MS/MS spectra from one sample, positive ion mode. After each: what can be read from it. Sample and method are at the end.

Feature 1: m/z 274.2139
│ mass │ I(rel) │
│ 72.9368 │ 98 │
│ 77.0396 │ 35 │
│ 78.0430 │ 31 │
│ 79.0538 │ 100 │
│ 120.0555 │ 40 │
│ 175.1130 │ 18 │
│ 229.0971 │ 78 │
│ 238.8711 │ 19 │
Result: Unknown. Observed at 138 s.

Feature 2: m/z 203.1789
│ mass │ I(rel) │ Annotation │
│ 67.0545 │ 39 │ C5H7+ (C10H16 lost) │
│ 69.0710 │ 13 │  │
│ 79.0542 │ 100 │ C6H7+ (C9H16 lost) │
│ 80.9601 │ 18 │  │
│ 81.0690 │ 61 │ C6H9+ (C9H14 lost) │
│ 91.0539 │ 24 │ C7H7+ (C8H16 lost) │
│ 93.0704 │ 9 │ C7H9+ (C8H14 lost) │
│ 95.0852 │ 94 │ C7H11+ (C8H12 lost) │
│ 97.0662 │ 15 │  │
│ 98.0661 │ 34 │  │
│ 107.0830 │ 13 │  │
│ 109.1007 │ 15 │ C8H13+ (C7H10 lost) │
│ 110.0589 │ 28 │  │
│ 119.0479 │ 30 │  │
│ 119.0852 │ 62 │ C9H11+ (C6H12 lost) │
│ 120.0873 │ 12 │  │
│ 121.1014 │ 10 │ C9H13+ (C6H10 lost) │
│ 122.0692 │ 17 │  │
│ 143.8571 │ 20 │  │
│ 146.1042 │ 36 │  │
│ 148.1211 │ 9 │  │
│ 157.1033 │ 27 │  │
│ 160.9060 │ 21 │  │
│ 161.1313 │ 53 │  │
│ 173.0654 │ 12 │  │
│ 176.8959 │ 7 │  │
│ 188.1200 │ 13 │  │
│ 203.1785 │ 28 │ precursor │
Result: The ion is C15H23+. Observed at 139 s.

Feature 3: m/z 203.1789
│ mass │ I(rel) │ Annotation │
│ 51.0240 │ 30 │  │
│ 53.0394 │ 44 │ C4H5+ (C11H18 lost) │
│ 55.0544 │ 24 │ C4H7+ (C11H16 lost) │
│ 65.0367 │ 13 │  │
│ 77.0368 │ 19 │  │
│ 79.0538 │ 100 │ C6H7+ (C9H16 lost) │
│ 91.0539 │ 37 │ C7H7+ (C8H16 lost) │
│ 92.0590 │ 12 │  │
│ 96.9131 │ 38 │  │
│ 105.0701 │ 52 │ C8H9+ (C7H14 lost) │
│ 117.0675 │ 15 │  │
│ 129.0419 │ 5 │  │
│ 130.0623 │ 27 │  │
Result: The ion is C15H23+. Observed at 140 s.

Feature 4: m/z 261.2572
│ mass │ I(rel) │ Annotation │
│ 57.0689 │ 58 │ C4H9+ │
│ 59.0598 │ 21 │  │
│ 69.0693 │ 43 │ C5H9+ (C14H24 lost) │
│ 71.0856 │ 16 │ C5H11+ (C14H22 lost) │
│ 74.9739 │ 5 │  │
│ 79.0537 │ 100 │ C6H7+ (C13H26 lost) │
│ 81.0700 │ 40 │ C6H9+ (C13H24 lost) │
│ 85.1000 │ 23 │  │
│ 91.0537 │ 42 │ C7H7+ (C12H26 lost) │
│ 93.0686 │ 23 │  │
│ 94.0750 │ 17 │  │
│ 95.0843 │ 22 │  │
│ 97.1006 │ 12 │ C7H13+ (C12H20 lost) │
│ 107.0846 │ 85 │ C8H11+ (C11H22 lost) │
│ 121.0999 │ 52 │  │
│ 128.8715 │ 17 │  │
│ 135.1160 │ 37 │ C10H15+ (C9H18 lost) │
│ 149.1309 │ 16 │  │
│ 156.8868 │ 10 │  │
│ 161.0969 │ 32 │  │
│ 172.8624 │ 10 │  │
│ 186.1342 │ 31 │  │
│ 201.0347 │ 21 │  │
│ 201.8822 │ 8 │  │
│ 214.2153 │ 18 │  │
│ 218.1327 │ 7 │  │
│ 245.2029 │ 7 │  │
│ 261.2573 │ 42 │ precursor │
Result: The ion is C19H33+. Observed at 142 s.

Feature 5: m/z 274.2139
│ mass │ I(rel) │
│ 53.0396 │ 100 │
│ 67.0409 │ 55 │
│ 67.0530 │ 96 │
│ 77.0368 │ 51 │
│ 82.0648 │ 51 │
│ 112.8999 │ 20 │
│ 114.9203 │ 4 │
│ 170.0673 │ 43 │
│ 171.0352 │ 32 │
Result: Unknown. Observed at 158 s.

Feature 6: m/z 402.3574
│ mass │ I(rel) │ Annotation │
│ 57.0702 │ 79 │ C4H9+ │
│ 58.0736 │ 14 │  │
│ 67.0526 │ 9 │  │
│ 69.0686 │ 7 │  │
│ 71.0844 │ 20 │  │
│ 73.0276 │ 19 │ C3H5O2+ │
│ 79.0538 │ 12 │ C6H7+ │
│ 81.0693 │ 9 │ C6H9+ │
│ 83.0860 │ 12 │ C6H11+ │
│ 85.1017 │ 12 │ C6H13+ │
│ 88.0457 │ 5 │  │
│ 91.0545 │ 6 │ C7H7+ │
│ 95.0842 │ 11 │  │
│ 103.0379 │ 4 │  │
│ 185.0401 │ 5 │  │
│ 193.9038 │ 5 │  │
│ 228.0932 │ 5 │  │
│ 283.2628 │ 100 │ C18H35O2+ (C5H13NO2 lost) │
│ 284.2659 │ 15 │  │
Result: The ion is C23H48NO4+. Observed at 162 s.
Candidates for C23H48NO4 [M]+, with the chance of each: 2-hexadecanoyloxyethyl-bis(2-hydroxyethyl)-methylazanium, CCCCCCCCCCCCCCCC(=O)OCC[N+](C)(CCO)CCO: 37%; other: 63%

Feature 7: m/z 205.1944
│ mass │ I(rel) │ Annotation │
│ 51.0240 │ 26 │  │
│ 54.0462 │ 14 │  │
│ 55.0573 │ 10 │  │
│ 65.0389 │ 39 │ C5H5+ (C10H20 lost) │
│ 67.0540 │ 49 │ C5H7+ (C10H18 lost) │
│ 77.0376 │ 100 │ C6H5+ (C9H20 lost) │
│ 79.0458 │ 62 │  │
│ 91.0547 │ 29 │ C7H7+ (C8H18 lost) │
│ 95.9038 │ 18 │  │
│ 118.0638 │ 19 │  │
Result: The ion is C15H25+. Observed at 162 s.

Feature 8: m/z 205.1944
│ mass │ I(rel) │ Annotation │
│ 51.0215 │ 6 │  │
│ 55.0549 │ 16 │ C4H7+ (C11H18 lost) │
│ 65.0378 │ 37 │ C5H5+ (C10H20 lost) │
│ 67.0555 │ 46 │  │
│ 68.0236 │ 19 │  │
│ 77.0387 │ 43 │ C6H5+ (C9H20 lost) │
│ 79.0543 │ 100 │ C6H7+ (C9H18 lost) │
│ 91.0544 │ 16 │ C7H7+ (C8H18 lost) │
│ 115.0544 │ 26 │  │
Result: The ion is C15H25+. Observed at 163 s.

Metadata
Species: Tunicata
MS platform: 6545 Q-TOF LC/MS
Preparation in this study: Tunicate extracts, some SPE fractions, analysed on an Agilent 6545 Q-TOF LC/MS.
Method: Agilent 6545 Q-TOF LC/MS
Material: tunicate
Data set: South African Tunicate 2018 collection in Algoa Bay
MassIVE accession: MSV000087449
